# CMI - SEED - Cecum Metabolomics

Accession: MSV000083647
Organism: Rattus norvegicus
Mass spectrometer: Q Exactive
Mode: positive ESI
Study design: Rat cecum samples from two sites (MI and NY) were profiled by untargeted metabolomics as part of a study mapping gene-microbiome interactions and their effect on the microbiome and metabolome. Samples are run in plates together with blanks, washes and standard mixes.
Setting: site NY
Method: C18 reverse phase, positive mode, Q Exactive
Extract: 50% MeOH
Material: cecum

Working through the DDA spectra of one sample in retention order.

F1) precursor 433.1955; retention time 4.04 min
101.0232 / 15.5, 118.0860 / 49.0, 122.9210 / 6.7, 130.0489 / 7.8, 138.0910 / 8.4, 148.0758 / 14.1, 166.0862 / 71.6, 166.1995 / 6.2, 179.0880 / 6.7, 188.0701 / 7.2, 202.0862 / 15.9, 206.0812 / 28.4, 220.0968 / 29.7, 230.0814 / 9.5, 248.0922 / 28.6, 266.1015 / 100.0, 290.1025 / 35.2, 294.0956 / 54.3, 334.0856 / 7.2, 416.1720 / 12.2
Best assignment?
Composition C22H29N2O7+; not identified further.
Peaks: 290.1025 = C15H16NO5+ (loss of C7H13NO2) | 266.1015 = C13H16NO5+ (loss of C9H13NO2) | 248.0922 = C13H14NO4+ (loss of C9H15NO3) | 230.0814 = C13H12NO3+ | 220.0968 = C12H14NO3+ | 206.0812 = C11H12NO3+ | 202.0862 = C12H12NO2+ | 188.0701 = C11H10NO2+ | 166.0862 = C9H12NO2+ | 148.0758 = C9H10NO+ | 138.0910 = C8H12NO+ | 130.0489 = C5H8NO3+ | 118.0860 = C5H12NO2+ | 101.0232 = C4H5O3+

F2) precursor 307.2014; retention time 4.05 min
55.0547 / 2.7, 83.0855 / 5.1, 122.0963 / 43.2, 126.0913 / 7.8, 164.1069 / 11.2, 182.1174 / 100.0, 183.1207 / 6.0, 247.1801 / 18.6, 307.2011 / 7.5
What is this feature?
Ion formula probably C17H27N2O3+.
Peaks: 307.2011 = C17H27N2O3+ (precursor) | 247.1801 = C15H23N2O+ (loss of C2H4O2) | 182.1174 = C10H16NO2+ (loss of C7H11NO) | 164.1069 = C10H14NO+ (loss of C7H13NO2) | 126.0913 = C7H12NO+ (loss of C10H15NO2) | 122.0963 = C8H12N+ (loss of C9H15NO3) | 83.0855 = C6H11+

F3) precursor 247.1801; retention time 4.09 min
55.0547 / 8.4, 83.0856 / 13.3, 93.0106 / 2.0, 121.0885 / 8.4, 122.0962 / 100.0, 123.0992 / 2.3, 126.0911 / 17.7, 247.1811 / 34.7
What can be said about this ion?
Composition C15H23N2O+; not identified further.
Peaks: 247.1811 = C15H23N2O+ (precursor) | 126.0911 = C7H12NO+ (loss of C8H11N) | 122.0962 = C8H12N+ (loss of C7H11NO) | 83.0856 = C6H11+ (loss of C9H12N2O) | 55.0547 = C4H7+ (loss of C11H16N2O)

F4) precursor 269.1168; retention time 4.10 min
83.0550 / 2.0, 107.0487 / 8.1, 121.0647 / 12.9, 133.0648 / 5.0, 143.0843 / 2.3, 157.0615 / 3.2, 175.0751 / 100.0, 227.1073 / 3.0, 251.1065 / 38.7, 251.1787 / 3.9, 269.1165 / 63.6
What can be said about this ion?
Composition C17H17O3+; not identified further.
Peaks: 269.1165 = C17H17O3+ (precursor) | 251.1065 = C17H15O2+ (loss of H2O) | 175.0751 = C11H11O2+ (loss of C6H6O) | 133.0648 = C9H9O+ (loss of C8H8O2) | 121.0647 = C8H9O+ (loss of C9H8O2) | 107.0487 = C7H7O+ (loss of C10H10O2)

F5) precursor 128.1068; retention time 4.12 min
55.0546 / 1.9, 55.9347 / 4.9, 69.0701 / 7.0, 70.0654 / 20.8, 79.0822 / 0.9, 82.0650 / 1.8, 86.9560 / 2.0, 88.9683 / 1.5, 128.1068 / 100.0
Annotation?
Composition C7H14NO+; not identified further.
Peaks: 128.1068 = C7H14NO+ (precursor) | 82.0650 = C5H8N+ (loss of C2H6O) | 70.0654 = C4H8N+ (loss of C3H6O) | 69.0701 = C5H9+ (loss of C2H5NO) | 55.0546 = C4H7+ (loss of C3H7NO)

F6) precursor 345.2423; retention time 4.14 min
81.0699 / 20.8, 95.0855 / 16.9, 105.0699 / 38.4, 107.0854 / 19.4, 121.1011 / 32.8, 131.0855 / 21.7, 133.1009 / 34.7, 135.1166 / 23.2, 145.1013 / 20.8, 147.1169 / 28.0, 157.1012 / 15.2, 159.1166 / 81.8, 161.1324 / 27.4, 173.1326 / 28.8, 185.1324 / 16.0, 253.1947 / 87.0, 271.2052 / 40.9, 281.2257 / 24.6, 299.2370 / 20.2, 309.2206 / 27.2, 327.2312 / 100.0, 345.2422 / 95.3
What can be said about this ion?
Level 3: related to the [M+H-H2O]+ ion of a known compound, CC1(C(=O)O)CCCC2(C)C1CCC13CC(CCC21)C1(CO)OC31, with +C2H4 (+28.0313 Da). That gives C22H33O3+. Treat the relationship as a lead only.
Peaks: 345.2422 = C22H33O3+ (precursor) | 327.2312 = C22H31O2+ (loss of H2O) | 309.2206 = C22H29O+ (loss of 2 H2O) | 299.2370 = C21H31O+ (loss of CH2O2) | 281.2257 = C21H29+ (loss of CH2O2 + H2O) | 271.2052 = C19H27O+ (loss of C3H6O2) | 253.1947 = C19H25+ (loss of C3H8O3) | 185.1324 = C14H17+ (loss of C8H16O3) | 173.1326 = C13H17+ (loss of C9H16O3) | 161.1324 = C12H17+ (loss of C10H16O3) | 159.1166 = C12H15+ (loss of C10H18O3) | 157.1012 = C12H13+ (loss of C10H20O3) | 147.1169 = C11H15+ (loss of C11H18O3) | 145.1013 = C11H13+ | 135.1166 = C10H15+ | 133.1009 = C10H13+ | 131.0855 = C10H11+ | 121.1011 = C9H13+ | 107.0854 = C8H11+ | 105.0699 = C8H9+ | 95.0855 = C7H11+ | 81.0699 = C6H9+

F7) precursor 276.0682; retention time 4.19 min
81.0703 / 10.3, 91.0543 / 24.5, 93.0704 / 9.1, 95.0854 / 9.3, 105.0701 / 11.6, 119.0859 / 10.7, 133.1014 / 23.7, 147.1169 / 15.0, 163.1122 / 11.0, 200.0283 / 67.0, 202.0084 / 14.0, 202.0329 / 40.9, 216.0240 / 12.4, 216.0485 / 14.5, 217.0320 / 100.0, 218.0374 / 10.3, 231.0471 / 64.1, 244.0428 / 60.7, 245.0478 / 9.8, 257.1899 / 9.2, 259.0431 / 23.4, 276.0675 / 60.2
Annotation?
Composition C14H14NO3S+; not identified further.
Peaks: 276.0675 = C14H14NO3S+ (precursor) | 259.0431 = C14H11O3S+ (loss of NH3) | 244.0428 = C13H10NO2S+ (loss of CH4O) | 231.0471 = C13H11O2S+ (loss of CH3NO) | 217.0320 = C12H9O2S+ (loss of C2H5NO) | 216.0485 = C12H10NOS+ (loss of C2H4O2) | 216.0240 = C12H8O2S+• | 202.0329 = C11H8NOS+ (loss of C3H6O2) | 202.0084 = C11H6O2S+• | 200.0283 = C12H8OS+• | 119.0859 = C9H11+ (loss of C5H3NO3S) | 105.0701 = C8H9+ (loss of C6H5NO3S) | 93.0704 = C7H9+ (loss of C7H5NO3S) | 91.0543 = C7H7+ (loss of C7H7NO3S) | 81.0703 = C6H9+ (loss of C8H5NO3S)

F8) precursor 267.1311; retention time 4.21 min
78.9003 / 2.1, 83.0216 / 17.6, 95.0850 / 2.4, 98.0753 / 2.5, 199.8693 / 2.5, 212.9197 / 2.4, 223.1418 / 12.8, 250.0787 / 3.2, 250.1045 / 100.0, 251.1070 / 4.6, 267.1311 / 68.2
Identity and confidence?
C11H20N2NaO4+; most likely C11H20N2O4 as [M+Na]+. No structure assigned.
Peaks: 267.1311 = C11H20N2NaO4+ (precursor) | 250.1045 = C11H17NNaO4+ (loss of NH3) | 223.1418 = C10H20N2NaO2+ (loss of CO2)
Possible structures for C11H20N2O4 [M+Na]+ (probability): 2-(carbamoylcarbamoyl)-2-ethyl-3-methylhexanoic acid, CCCC(C)C(CC)(C(=O)O)C(=O)NC(N)=O (0.25) | none of these (0.75)

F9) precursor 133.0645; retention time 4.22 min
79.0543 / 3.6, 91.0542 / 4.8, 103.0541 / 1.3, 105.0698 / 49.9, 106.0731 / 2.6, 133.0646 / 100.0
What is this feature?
Composition C9H9O+; not identified further.
Peaks: 133.0646 = C9H9O+ (precursor) | 105.0698 = C8H9+ (loss of CO) | 91.0542 = C7H7+ (loss of C2H2O) | 79.0543 = C6H7+ (loss of C3H2O)

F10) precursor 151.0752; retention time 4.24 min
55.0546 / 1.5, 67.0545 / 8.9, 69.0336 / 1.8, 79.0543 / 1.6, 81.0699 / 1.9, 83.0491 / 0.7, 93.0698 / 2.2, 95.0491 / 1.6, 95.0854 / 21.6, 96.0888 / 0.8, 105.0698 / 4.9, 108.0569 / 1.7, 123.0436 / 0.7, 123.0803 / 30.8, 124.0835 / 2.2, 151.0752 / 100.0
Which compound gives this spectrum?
Level 3: related to the [M+H]+ ion of 4-Methylcatechol, Cc1ccc(O)c(O)c1, with +C2H2 (+26.0157 Da). Formula C9H10O2, [M+H]+. Likely change: C2H2 more (two carbons and a double bond). The formula is firmer than the structure.
Peaks: 151.0752 = C9H11O2+ (precursor) | 123.0803 = C8H11O+ (loss of CO) | 105.0698 = C8H9+ (loss of CH2O2) | 95.0854 = C7H11+ (loss of C2O2) | 95.0491 = C6H7O+ (loss of C3H4O) | 93.0698 = C7H9+ (loss of C2H2O2) | 83.0491 = C5H7O+ (loss of C4H4O) | 81.0699 = C6H9+ (loss of C3H2O2) | 79.0543 = C6H7+ (loss of C3H4O2) | 69.0336 = C4H5O+ (loss of C5H6O) | 67.0545 = C5H7+ (loss of C4H4O2) | 55.0546 = C4H7+ (loss of C5H4O2)

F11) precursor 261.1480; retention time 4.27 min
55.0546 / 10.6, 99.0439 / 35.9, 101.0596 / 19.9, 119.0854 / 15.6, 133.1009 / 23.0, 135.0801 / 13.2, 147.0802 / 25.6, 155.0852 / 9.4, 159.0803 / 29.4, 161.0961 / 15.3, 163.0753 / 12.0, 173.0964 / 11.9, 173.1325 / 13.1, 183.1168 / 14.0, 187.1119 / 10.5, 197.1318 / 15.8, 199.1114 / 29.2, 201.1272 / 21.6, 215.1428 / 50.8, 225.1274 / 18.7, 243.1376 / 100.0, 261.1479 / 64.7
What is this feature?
C16H21O3+; most likely C16H20O3 as [M+H]+. No structure assigned.
Peaks: 261.1479 = C16H21O3+ (precursor) | 243.1376 = C16H19O2+ (loss of H2O) | 225.1274 = C16H17O+ (loss of 2 H2O) | 215.1428 = C15H19O+ (loss of CH2O2) | 201.1272 = C14H17O+ (loss of C2H4O2) | 199.1114 = C14H15O+ (loss of C2H6O2) | 197.1318 = C15H17+ (loss of CH2O2 + H2O) | 187.1119 = C13H15O+ (loss of C3H6O2) | 183.1168 = C14H15+ (loss of C2H6O3) | 173.1325 = C13H17+ (loss of C3H4O3) | 173.0964 = C12H13O+ (loss of C4H8O2) | 163.0753 = C10H11O2+ (loss of C6H10O) | 161.0961 = C11H13O+ (loss of C5H8O2) | 159.0803 = C11H11O+ (loss of C5H10O2) | 155.0852 = C12H11+ (loss of C4H10O3) | 147.0802 = C10H11O+ (loss of C6H10O2) | 135.0801 = C9H11O+ (loss of C7H10O2) | 133.1009 = C10H13+ (loss of C6H8O3) | 119.0854 = C9H11+ (loss of C7H10O3) | 101.0596 = C5H9O2+ (loss of C11H12O) | 99.0439 = C5H7O2+ (loss of C11H14O) | 55.0546 = C4H7+
Possible structures (probability): CC(O)C=CC1C=CC(=O)C1=CCCCCCC(=O)O as [M+H-H2O]+ (0.07) | CC=CCC1C=CC(=O)C1=CCC1CCCC(=O)O1 as [M+H]+ (0.05) | none of these (0.88)

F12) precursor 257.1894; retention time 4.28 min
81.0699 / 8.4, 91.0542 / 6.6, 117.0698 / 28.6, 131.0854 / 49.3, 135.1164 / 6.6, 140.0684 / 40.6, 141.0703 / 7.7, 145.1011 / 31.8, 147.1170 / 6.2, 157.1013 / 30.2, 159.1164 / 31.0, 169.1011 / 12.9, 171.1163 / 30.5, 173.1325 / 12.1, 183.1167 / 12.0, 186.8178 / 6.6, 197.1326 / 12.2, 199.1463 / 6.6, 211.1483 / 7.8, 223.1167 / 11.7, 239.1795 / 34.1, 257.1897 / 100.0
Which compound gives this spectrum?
Composition C18H25O+; not identified further.
Peaks: 257.1897 = C18H25O+ (precursor) | 239.1795 = C18H23+ (loss of H2O) | 211.1483 = C16H19+ (loss of C2H6O) | 197.1326 = C15H17+ (loss of C3H8O) | 183.1167 = C14H15+ (loss of C4H10O) | 173.1325 = C13H17+ (loss of C5H8O) | 171.1163 = C13H15+ (loss of C5H10O) | 169.1011 = C13H13+ (loss of C5H12O) | 159.1164 = C12H15+ (loss of C6H10O) | 157.1013 = C12H13+ (loss of C6H12O) | 147.1170 = C11H15+ (loss of C7H10O) | 145.1011 = C11H13+ (loss of C7H12O) | 135.1164 = C10H15+ (loss of C8H10O) | 131.0854 = C10H11+ (loss of C8H14O) | 117.0698 = C9H9+ (loss of C9H16O) | 91.0542 = C7H7+ (loss of C11H18O) | 81.0699 = C6H9+ (loss of C12H16O)

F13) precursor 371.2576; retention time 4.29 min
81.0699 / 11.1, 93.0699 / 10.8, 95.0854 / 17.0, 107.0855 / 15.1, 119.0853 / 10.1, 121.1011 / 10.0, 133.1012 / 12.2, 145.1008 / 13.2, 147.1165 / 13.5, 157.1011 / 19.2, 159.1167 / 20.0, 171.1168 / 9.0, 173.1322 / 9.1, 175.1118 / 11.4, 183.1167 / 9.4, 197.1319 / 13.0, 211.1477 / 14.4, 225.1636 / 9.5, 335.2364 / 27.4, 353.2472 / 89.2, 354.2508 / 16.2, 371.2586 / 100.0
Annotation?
Composition C24H35O3+; not identified further. Likely class: Steroids and steroid derivatives.
Peaks: 371.2586 = C24H35O3+ (precursor) | 353.2472 = C24H33O2+ (loss of H2O) | 335.2364 = C24H31O+ (loss of 2 H2O) | 225.1636 = C17H21+ (loss of C7H14O3) | 211.1477 = C16H19+ (loss of C8H16O3) | 197.1319 = C15H17+ (loss of C9H18O3) | 183.1167 = C14H15+ (loss of C10H20O3) | 175.1118 = C12H15O+ (loss of C12H20O2) | 173.1322 = C13H17+ (loss of C11H18O3) | 171.1168 = C13H15+ | 159.1167 = C12H15+ | 157.1011 = C12H13+ | 147.1165 = C11H15+ | 145.1008 = C11H13+ | 133.1012 = C10H13+ | 121.1011 = C9H13+ | 119.0853 = C9H11+ | 107.0855 = C8H11+ | 95.0854 = C7H11+ | 93.0699 = C7H9+ | 81.0699 = C6H9+

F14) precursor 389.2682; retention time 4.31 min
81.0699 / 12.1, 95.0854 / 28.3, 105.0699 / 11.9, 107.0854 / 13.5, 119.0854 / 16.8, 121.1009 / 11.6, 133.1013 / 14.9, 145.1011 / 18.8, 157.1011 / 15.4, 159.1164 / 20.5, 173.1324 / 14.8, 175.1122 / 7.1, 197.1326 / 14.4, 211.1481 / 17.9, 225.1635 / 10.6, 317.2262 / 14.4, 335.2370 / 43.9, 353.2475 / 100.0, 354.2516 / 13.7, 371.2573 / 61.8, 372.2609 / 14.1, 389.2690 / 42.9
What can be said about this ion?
[M+H-2H2O]+ of 3alpha,6beta,7beta,12alpha-Tetrahydroxy-5beta-cholan-24-oic Acid (C24H40O6); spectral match. CC(CCC(=O)O)C1CCC2C3C(O)C(O)C4CC(O)CCC4(C)C3CC(O)C12C.
Peaks: 389.2690 = C24H37O4+ (precursor) | 371.2573 = C24H35O3+ (loss of H2O) | 353.2475 = C24H33O2+ (loss of 2 H2O) | 335.2370 = C24H31O+ (loss of 3 H2O) | 317.2262 = C24H29+ (loss of H8O4) | 225.1635 = C17H21+ (loss of C7H16O4) | 211.1481 = C16H19+ (loss of C8H18O4) | 197.1326 = C15H17+ (loss of C9H20O4) | 175.1122 = C12H15O+ | 173.1324 = C13H17+ | 159.1164 = C12H15+ | 157.1011 = C12H13+ | 145.1011 = C11H13+ | 133.1013 = C10H13+ | 121.1009 = C9H13+ | 119.0854 = C9H11+ | 107.0854 = C8H11+ | 105.0699 = C8H9+ | 95.0854 = C7H11+

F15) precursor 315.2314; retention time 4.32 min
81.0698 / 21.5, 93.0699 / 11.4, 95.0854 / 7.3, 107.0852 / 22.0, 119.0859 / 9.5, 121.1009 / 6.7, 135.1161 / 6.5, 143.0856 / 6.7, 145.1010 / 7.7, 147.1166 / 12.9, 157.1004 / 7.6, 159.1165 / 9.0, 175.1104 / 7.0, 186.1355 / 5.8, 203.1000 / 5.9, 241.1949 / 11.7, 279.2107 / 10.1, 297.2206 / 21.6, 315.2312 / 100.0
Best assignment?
Composition C21H31O2+; not identified further.
Peaks: 315.2312 = C21H31O2+ (precursor) | 297.2206 = C21H29O+ (loss of H2O) | 279.2107 = C21H27+ (loss of 2 H2O) | 241.1949 = C18H25+ (loss of C3H6O2) | 159.1165 = C12H15+ (loss of C9H16O2) | 157.1004 = C12H13+ (loss of C9H18O2) | 147.1166 = C11H15+ (loss of C10H16O2) | 145.1010 = C11H13+ (loss of C10H18O2) | 143.0856 = C11H11+ (loss of C10H20O2) | 135.1161 = C10H15+ (loss of C11H16O2) | 121.1009 = C9H13+ (loss of C12H18O2) | 119.0859 = C9H11+ (loss of C12H20O2) | 107.0852 = C8H11+ | 95.0854 = C7H11+ | 93.0699 = C7H9+ | 81.0698 = C6H9+

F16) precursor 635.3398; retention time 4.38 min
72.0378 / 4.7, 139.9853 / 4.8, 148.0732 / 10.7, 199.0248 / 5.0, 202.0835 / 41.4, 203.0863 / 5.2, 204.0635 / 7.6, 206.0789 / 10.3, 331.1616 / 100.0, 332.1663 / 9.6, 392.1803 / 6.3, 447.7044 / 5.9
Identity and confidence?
Not annotated.

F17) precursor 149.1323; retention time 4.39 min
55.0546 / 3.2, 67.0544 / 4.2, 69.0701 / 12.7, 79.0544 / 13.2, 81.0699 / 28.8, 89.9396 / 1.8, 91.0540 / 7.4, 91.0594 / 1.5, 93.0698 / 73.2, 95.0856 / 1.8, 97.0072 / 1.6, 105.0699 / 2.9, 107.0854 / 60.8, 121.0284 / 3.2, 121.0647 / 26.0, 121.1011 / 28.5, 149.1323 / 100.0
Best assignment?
Composition C11H17+; not identified further.
Peaks: 149.1323 = C11H17+ (precursor) | 121.1011 = C9H13+ (loss of C2H4) | 107.0854 = C8H11+ (loss of C3H6) | 93.0698 = C7H9+ (loss of C4H8) | 91.0540 = C7H7+ (loss of C4H10) | 81.0699 = C6H9+ (loss of C5H8) | 79.0544 = C6H7+ (loss of C5H10) | 69.0701 = C5H9+ (loss of C6H8) | 67.0544 = C5H7+ (loss of C6H10) | 55.0546 = C4H7+ (loss of C7H10)

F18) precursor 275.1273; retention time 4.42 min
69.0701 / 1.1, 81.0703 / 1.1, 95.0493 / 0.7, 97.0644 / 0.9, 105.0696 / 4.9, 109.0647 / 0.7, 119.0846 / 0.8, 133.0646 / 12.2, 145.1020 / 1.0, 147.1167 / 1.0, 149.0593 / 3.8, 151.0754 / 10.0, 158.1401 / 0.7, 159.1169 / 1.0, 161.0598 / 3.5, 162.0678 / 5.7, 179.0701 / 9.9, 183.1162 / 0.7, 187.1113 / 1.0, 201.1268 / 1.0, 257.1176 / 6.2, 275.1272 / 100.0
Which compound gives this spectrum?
Composition C16H19O4+; not identified further.
Peaks: 275.1272 = C16H19O4+ (precursor) | 257.1176 = C16H17O3+ (loss of H2O) | 201.1268 = C14H17O+ (loss of C2H2O3) | 187.1113 = C13H15O+ (loss of C3H4O3) | 183.1162 = C14H15+ (loss of C2H4O4) | 179.0701 = C10H11O3+ (loss of C6H8O) | 162.0678 = C10H10O2+• | 161.0598 = C10H9O2+ (loss of C6H10O2) | 159.1169 = C12H15+ (loss of C4H4O4) | 151.0754 = C9H11O2+ (loss of C7H8O2) | 149.0593 = C9H9O2+ (loss of C7H10O2) | 147.1167 = C11H15+ (loss of C5H4O4) | 145.1020 = C11H13+ (loss of C5H6O4) | 133.0646 = C9H9O+ (loss of C7H10O3) | 119.0846 = C9H11+ (loss of C7H8O4) | 109.0647 = C7H9O+ (loss of C9H10O3) | 105.0696 = C8H9+ (loss of C8H10O4) | 97.0644 = C6H9O+ (loss of C10H10O3) | 95.0493 = C6H7O+ (loss of C10H12O3) | 81.0703 = C6H9+ (loss of C10H10O4) | 69.0701 = C5H9+

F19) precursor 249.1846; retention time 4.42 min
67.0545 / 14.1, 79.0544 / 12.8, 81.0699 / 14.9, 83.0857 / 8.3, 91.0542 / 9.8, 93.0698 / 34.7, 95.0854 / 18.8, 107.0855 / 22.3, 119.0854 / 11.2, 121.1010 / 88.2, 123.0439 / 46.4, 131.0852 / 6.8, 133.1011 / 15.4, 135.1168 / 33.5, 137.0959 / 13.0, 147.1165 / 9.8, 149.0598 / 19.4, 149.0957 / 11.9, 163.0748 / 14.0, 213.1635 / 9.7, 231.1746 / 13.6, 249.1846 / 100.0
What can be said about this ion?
Composition C16H25O2+; not identified further.
Peaks: 249.1846 = C16H25O2+ (precursor) | 231.1746 = C16H23O+ (loss of H2O) | 213.1635 = C16H21+ (loss of 2 H2O) | 163.0748 = C10H11O2+ (loss of C6H14) | 149.0957 = C10H13O+ (loss of C6H12O) | 149.0598 = C9H9O2+ (loss of C7H16) | 147.1165 = C11H15+ (loss of C5H10O2) | 137.0959 = C9H13O+ (loss of C7H12O) | 135.1168 = C10H15+ (loss of C6H10O2) | 133.1011 = C10H13+ (loss of C6H12O2) | 131.0852 = C10H11+ (loss of C6H14O2) | 123.0439 = C7H7O2+ (loss of C9H18) | 121.1010 = C9H13+ (loss of C7H12O2) | 119.0854 = C9H11+ (loss of C7H14O2) | 107.0855 = C8H11+ (loss of C8H14O2) | 95.0854 = C7H11+ (loss of C9H14O2) | 93.0698 = C7H9+ (loss of C9H16O2) | 91.0542 = C7H7+ (loss of C9H18O2) | 83.0857 = C6H11+ (loss of C10H14O2) | 81.0699 = C6H9+ (loss of C10H16O2) | 79.0544 = C6H7+ (loss of C10H18O2) | 67.0545 = C5H7+ (loss of C11H18O2)

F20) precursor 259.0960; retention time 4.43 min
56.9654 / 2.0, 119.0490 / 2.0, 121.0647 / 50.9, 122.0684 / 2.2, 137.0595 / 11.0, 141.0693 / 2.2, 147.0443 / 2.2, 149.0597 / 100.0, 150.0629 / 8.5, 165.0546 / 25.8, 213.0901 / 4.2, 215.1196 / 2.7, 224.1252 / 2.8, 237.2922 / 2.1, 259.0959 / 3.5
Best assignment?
Composition C15H15O4+; not identified further. Likely class: Stilbenes.
Peaks: 259.0959 = C15H15O4+ (precursor) | 213.0901 = C14H13O2+ (loss of CH2O2) | 165.0546 = C9H9O3+ (loss of C6H6O) | 149.0597 = C9H9O2+ (loss of C6H6O2) | 137.0595 = C8H9O2+ (loss of C7H6O2) | 121.0647 = C8H9O+ (loss of C7H6O3)

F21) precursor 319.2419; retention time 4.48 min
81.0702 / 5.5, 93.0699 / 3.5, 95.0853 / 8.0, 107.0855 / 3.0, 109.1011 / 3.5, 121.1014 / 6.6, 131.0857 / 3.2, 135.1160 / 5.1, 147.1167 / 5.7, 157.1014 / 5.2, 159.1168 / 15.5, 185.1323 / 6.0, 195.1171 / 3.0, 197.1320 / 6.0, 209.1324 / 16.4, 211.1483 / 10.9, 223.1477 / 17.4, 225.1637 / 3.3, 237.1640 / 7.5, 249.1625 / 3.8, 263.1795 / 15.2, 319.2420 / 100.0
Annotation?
Composition C24H31+; not identified further. Another ion of the same compound would help confirm this.
Peaks: 319.2420 = C24H31+ (precursor) | 263.1795 = C20H23+ (loss of C4H8) | 237.1640 = C18H21+ (loss of C6H10) | 225.1637 = C17H21+ (loss of C7H10) | 223.1477 = C17H19+ (loss of C7H12) | 211.1483 = C16H19+ (loss of C8H12) | 209.1324 = C16H17+ (loss of C8H14) | 197.1320 = C15H17+ (loss of C9H14) | 195.1171 = C15H15+ (loss of C9H16) | 185.1323 = C14H17+ (loss of C10H14) | 159.1168 = C12H15+ (loss of C12H16) | 157.1014 = C12H13+ (loss of C12H18) | 147.1167 = C11H15+ (loss of C13H16) | 135.1160 = C10H15+ (loss of C14H16) | 131.0857 = C10H11+ (loss of C14H20) | 121.1014 = C9H13+ (loss of C15H18) | 109.1011 = C8H13+ | 107.0855 = C8H11+ | 95.0853 = C7H11+ | 93.0699 = C7H9+ | 81.0702 = C6H9+

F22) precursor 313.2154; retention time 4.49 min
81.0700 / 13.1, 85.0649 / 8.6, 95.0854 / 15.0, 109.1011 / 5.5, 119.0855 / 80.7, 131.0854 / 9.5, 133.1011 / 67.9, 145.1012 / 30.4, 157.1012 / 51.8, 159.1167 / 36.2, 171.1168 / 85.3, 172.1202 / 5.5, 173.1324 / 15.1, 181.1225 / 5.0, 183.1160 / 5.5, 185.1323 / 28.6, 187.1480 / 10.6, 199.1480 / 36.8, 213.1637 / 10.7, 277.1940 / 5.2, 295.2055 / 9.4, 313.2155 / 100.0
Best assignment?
Ion formula probably C21H29O2+.
Peaks: 313.2155 = C21H29O2+ (precursor) | 295.2055 = C21H27O+ (loss of H2O) | 277.1940 = C21H25+ (loss of 2 H2O) | 213.1637 = C16H21+ (loss of C5H8O2) | 199.1480 = C15H19+ (loss of C6H10O2) | 187.1480 = C14H19+ (loss of C7H10O2) | 185.1323 = C14H17+ (loss of C7H12O2) | 183.1160 = C14H15+ (loss of C7H14O2) | 181.1225 = C11H17O2+ (loss of C10H12) | 173.1324 = C13H17+ (loss of C8H12O2) | 171.1168 = C13H15+ (loss of C8H14O2) | 159.1167 = C12H15+ (loss of C9H14O2) | 157.1012 = C12H13+ (loss of C9H16O2) | 145.1012 = C11H13+ (loss of C10H16O2) | 133.1011 = C10H13+ (loss of C11H16O2) | 131.0854 = C10H11+ (loss of C11H18O2) | 119.0855 = C9H11+ (loss of C12H18O2) | 109.1011 = C8H13+ | 95.0854 = C7H11+ | 85.0649 = C5H9O+ | 81.0700 = C6H9+

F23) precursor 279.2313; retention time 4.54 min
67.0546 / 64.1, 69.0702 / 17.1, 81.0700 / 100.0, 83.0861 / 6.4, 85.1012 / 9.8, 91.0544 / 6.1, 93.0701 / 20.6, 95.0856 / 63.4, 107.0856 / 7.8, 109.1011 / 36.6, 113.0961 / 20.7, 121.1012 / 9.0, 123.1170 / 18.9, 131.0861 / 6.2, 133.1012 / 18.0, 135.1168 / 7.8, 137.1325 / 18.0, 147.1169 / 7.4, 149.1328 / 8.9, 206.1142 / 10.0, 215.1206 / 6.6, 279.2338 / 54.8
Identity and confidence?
C18H30O2, seen as [M+H]+: FA 18:3. The chain is known only by its carbons and double bonds.
Peaks: 279.2338 = C18H31O2+ (precursor) | 149.1328 = C11H17+ (loss of C7H14O2) | 147.1169 = C11H15+ (loss of C7H16O2) | 137.1325 = C10H17+ (loss of C8H14O2) | 135.1168 = C10H15+ (loss of C8H16O2) | 133.1012 = C10H13+ (loss of C8H18O2) | 131.0861 = C10H11+ (loss of C8H20O2) | 123.1170 = C9H15+ (loss of C9H16O2) | 121.1012 = C9H13+ (loss of C9H18O2) | 109.1011 = C8H13+ (loss of C10H18O2) | 107.0856 = C8H11+ (loss of C10H20O2) | 95.0856 = C7H11+ (loss of C11H20O2) | 93.0701 = C7H9+ (loss of C11H22O2) | 91.0544 = C7H7+ (loss of C11H24O2) | 83.0861 = C6H11+ (loss of C12H20O2) | 81.0700 = C6H9+ (loss of C12H22O2) | 69.0702 = C5H9+ | 67.0546 = C5H7+

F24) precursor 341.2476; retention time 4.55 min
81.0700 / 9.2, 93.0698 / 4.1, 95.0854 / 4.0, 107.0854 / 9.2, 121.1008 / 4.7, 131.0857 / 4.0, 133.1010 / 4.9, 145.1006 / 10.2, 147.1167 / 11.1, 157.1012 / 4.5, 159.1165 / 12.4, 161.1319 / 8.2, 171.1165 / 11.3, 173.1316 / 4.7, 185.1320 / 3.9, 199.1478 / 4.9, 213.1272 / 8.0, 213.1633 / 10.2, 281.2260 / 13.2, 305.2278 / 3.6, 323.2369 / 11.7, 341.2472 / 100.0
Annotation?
Ion formula probably C23H33O2+.
Peaks: 341.2472 = C23H33O2+ (precursor) | 323.2369 = C23H31O+ (loss of H2O) | 281.2260 = C21H29+ (loss of C2H4O2) | 213.1633 = C16H21+ (loss of C7H12O2) | 213.1272 = C15H17O+ (loss of C8H16O) | 199.1478 = C15H19+ (loss of C8H14O2) | 185.1320 = C14H17+ (loss of C9H16O2) | 173.1316 = C13H17+ (loss of C10H16O2) | 171.1165 = C13H15+ (loss of C10H18O2) | 161.1319 = C12H17+ (loss of C11H16O2) | 159.1165 = C12H15+ (loss of C11H18O2) | 157.1012 = C12H13+ (loss of C11H20O2) | 147.1167 = C11H15+ (loss of C12H18O2) | 145.1006 = C11H13+ (loss of C12H20O2) | 133.1010 = C10H13+ | 131.0857 = C10H11+ | 121.1008 = C9H13+ | 107.0854 = C8H11+ | 95.0854 = C7H11+ | 93.0698 = C7H9+ | 81.0700 = C6H9+

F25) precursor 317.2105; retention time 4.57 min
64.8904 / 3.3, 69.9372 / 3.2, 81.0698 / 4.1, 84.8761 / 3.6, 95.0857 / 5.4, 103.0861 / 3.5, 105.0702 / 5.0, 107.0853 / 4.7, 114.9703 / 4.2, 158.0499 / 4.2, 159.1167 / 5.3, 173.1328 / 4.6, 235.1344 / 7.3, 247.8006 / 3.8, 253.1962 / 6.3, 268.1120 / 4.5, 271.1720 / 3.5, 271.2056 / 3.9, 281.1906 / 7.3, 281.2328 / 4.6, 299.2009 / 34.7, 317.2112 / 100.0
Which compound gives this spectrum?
Composition C20H29O3+; not identified further.
Peaks: 317.2112 = C20H29O3+ (precursor) | 299.2009 = C20H27O2+ (loss of H2O) | 281.1906 = C20H25O+ (loss of 2 H2O) | 271.2056 = C19H27O+ (loss of CH2O2) | 173.1328 = C13H17+ (loss of C7H12O3) | 159.1167 = C12H15+ (loss of C8H14O3) | 107.0853 = C8H11+ | 105.0702 = C8H9+ | 95.0857 = C7H11+ | 81.0698 = C6H9+
